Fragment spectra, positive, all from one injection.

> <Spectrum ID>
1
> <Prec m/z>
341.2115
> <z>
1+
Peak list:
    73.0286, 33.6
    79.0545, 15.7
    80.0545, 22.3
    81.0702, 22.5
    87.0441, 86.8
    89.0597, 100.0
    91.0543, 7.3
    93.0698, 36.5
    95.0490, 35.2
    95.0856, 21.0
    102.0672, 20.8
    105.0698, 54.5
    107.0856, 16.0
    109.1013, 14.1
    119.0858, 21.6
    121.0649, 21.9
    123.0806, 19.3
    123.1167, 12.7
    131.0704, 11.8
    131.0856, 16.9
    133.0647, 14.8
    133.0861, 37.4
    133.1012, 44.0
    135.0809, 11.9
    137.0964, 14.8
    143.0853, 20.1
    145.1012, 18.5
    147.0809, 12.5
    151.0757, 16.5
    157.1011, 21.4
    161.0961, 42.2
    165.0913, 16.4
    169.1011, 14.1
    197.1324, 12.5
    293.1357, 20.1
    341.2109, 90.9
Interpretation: The ion is C22H29O3+. Retention 209 s.

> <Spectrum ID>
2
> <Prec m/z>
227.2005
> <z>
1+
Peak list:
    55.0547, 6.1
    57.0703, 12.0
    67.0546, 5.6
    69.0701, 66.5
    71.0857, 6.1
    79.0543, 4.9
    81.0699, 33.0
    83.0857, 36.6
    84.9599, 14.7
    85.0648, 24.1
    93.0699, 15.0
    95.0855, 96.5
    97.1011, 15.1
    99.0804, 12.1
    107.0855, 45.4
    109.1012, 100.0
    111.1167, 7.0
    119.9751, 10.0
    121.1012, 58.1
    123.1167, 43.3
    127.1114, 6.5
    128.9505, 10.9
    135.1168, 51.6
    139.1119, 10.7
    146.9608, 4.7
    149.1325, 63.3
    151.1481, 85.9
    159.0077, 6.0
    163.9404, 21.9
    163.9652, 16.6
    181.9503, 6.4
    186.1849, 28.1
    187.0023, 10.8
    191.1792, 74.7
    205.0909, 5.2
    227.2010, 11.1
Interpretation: Ion C14H27O2+, likely [M+H]+ of C14H26O2; structure open. Retention 235 s.

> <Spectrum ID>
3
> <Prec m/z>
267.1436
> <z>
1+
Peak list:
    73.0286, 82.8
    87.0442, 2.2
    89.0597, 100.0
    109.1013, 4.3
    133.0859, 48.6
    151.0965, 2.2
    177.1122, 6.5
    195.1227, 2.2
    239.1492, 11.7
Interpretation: Ion C11H23O7+, likely [M+H]+ of C11H22O7; structure open. Class: Carboxylic acids and derivatives. Retention 227 s.
Candidates for C11H22O7 [M+H]+, with the chance of each: O=COCCOCCOCCOCCOCCO (in silico) (0.22) | not listed (0.78)

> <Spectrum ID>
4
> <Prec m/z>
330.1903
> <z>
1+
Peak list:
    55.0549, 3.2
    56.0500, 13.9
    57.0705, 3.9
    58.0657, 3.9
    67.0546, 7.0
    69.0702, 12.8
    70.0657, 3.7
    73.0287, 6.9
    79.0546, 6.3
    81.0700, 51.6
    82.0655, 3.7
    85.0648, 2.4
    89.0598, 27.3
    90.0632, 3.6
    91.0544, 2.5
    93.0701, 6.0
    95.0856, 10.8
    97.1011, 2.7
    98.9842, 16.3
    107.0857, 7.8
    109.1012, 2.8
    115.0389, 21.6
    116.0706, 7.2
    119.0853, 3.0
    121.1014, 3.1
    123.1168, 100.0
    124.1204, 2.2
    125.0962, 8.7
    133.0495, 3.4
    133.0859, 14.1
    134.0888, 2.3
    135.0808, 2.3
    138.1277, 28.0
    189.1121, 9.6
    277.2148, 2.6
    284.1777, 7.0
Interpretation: Ion C16H28NO6+, likely [M+H]+ of C16H27NO6; structure open. Class: Fatty Acyls. Retention 223 s.

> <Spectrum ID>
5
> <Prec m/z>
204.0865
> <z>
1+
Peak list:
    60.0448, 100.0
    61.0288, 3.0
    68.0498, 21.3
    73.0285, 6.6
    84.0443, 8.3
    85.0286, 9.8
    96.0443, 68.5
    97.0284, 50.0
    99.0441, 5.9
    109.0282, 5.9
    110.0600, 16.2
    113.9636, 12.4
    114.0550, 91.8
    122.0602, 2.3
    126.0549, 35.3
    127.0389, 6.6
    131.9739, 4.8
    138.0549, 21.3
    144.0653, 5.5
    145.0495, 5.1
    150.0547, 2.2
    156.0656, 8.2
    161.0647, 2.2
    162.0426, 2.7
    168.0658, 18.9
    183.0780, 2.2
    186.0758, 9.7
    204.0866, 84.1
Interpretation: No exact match. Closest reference: Glucosamine, NC1C(O)OC(CO)C(O)C1O ([M+H-H2O]+ 162.0761), shifted by +42.0106 (+C2H2O). 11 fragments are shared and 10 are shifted. Ion formula C8H14NO5+. The link is tentative. Retention 225 s.

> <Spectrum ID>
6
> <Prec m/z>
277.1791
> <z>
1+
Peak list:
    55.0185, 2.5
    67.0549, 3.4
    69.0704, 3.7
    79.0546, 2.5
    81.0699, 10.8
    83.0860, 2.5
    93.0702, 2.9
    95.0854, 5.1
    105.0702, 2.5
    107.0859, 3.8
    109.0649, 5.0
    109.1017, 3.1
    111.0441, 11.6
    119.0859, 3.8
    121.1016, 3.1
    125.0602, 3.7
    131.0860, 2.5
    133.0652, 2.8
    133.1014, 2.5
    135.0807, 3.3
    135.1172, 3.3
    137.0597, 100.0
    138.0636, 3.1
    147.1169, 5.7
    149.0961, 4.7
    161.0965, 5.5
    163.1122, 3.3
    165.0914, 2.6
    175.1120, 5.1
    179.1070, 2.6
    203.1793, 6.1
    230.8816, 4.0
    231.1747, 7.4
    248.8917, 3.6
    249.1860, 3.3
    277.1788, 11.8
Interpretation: The ion is C17H25O3+. Retention 210 s.

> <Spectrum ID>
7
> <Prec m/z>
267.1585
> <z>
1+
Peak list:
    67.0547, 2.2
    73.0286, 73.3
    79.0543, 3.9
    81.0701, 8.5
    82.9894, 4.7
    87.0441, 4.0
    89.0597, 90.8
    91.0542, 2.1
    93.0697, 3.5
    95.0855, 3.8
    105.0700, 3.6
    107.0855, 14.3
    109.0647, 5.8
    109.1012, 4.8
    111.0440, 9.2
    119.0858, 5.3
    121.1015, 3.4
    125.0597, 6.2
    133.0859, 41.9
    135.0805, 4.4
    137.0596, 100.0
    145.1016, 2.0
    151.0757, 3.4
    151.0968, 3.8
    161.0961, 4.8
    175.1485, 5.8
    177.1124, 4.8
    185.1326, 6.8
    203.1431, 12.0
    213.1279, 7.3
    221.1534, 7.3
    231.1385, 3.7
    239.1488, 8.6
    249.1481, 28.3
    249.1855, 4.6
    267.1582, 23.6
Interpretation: The ion is C15H23O4+. Another ion of the same compound would help confirm this. Retention 214 s.

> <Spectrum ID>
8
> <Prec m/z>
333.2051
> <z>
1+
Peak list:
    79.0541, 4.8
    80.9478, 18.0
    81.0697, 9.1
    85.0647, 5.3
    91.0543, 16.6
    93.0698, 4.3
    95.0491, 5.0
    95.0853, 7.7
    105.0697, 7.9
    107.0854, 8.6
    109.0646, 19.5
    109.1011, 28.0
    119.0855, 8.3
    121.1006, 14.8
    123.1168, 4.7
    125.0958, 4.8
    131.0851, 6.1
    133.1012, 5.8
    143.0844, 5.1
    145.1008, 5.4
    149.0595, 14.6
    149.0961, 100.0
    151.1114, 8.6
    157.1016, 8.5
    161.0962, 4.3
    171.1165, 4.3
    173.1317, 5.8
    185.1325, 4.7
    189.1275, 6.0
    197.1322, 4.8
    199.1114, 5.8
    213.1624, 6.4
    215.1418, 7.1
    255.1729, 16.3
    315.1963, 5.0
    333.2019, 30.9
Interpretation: The ion is C20H29O4+. Retention 226 s.

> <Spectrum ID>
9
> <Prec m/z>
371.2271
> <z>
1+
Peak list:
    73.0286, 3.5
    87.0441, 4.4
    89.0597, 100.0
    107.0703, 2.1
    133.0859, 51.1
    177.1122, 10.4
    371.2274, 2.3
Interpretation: The ion is C16H35O9+. Retention 214 s.

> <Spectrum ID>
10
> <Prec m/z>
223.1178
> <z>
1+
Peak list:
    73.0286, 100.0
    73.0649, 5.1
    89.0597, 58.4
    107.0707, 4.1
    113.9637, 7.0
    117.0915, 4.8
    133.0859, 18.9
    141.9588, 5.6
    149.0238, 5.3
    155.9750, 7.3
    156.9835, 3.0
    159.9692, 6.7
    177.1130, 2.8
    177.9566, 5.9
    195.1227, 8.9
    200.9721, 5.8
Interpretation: Ion C9H19O6+, likely [M+H]+ of C9H18O6; structure open. Retention 222 s.
Candidates for C9H18O6 [M+H]+, with the chance of each: 2-[2-[2-(2-hydroxyethoxy)ethoxy]ethoxy]ethyl formate, O=COCCOCCOCCOCCO (0.63) | not listed (0.37)

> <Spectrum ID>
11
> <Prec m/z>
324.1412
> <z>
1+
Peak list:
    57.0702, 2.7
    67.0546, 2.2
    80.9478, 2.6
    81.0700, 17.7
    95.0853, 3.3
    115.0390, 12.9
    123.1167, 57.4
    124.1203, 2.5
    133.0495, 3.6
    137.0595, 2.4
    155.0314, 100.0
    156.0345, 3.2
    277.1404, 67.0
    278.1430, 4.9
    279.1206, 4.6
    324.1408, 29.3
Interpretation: Ion C14H23NNaO6+, likely [M+Na]+ of C14H23NO6; structure open. Class: Fatty Acyls. Retention 236 s.

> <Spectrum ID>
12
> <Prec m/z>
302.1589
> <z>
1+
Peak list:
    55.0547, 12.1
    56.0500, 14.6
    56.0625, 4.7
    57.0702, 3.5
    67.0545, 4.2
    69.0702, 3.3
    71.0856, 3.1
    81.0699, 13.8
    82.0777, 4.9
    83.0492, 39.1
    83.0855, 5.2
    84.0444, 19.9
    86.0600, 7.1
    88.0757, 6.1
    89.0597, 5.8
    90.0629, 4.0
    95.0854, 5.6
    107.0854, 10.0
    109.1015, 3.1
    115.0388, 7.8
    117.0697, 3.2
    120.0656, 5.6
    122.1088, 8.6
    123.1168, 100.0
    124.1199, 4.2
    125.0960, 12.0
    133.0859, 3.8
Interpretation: The ion is C14H24NO6+. Retention 236 s.

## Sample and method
Source given for the study: environmental samples
Instrument: Q Exactive
Preparation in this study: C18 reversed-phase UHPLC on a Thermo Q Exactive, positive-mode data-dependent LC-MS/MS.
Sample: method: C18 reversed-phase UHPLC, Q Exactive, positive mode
Title: EMP 500 Metabolomics
